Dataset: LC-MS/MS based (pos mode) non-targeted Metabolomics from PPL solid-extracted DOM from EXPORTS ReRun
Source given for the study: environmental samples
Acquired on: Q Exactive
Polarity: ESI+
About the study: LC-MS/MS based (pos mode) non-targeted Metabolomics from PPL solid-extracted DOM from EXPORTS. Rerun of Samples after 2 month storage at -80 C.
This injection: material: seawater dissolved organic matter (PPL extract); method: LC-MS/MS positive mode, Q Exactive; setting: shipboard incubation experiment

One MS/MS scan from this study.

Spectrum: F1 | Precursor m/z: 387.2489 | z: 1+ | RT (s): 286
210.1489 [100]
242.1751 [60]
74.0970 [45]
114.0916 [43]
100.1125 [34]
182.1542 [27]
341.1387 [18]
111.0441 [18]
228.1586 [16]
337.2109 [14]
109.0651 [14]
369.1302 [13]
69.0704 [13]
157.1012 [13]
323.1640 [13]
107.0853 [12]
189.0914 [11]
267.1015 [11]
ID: Likely formula C19H34N2O6 ([M+H]+, ion C19H35N2O6+). Confidence 0.93.
Peak assignments: 69.0704 C5H9+ | 74.0970 C4H12N+ | 100.1125 C6H14N+ | 107.0853 C8H11+ | 109.0651 C7H9O+ | 111.0441 C6H7O2+ | 114.0916 C6H12NO+ | 157.1012 C12H13+ | 182.1542 C11H20NO+ | 189.0914 C12H13O2+ | 210.1489 C12H20NO2+ | 242.1751 C13H24NO3+
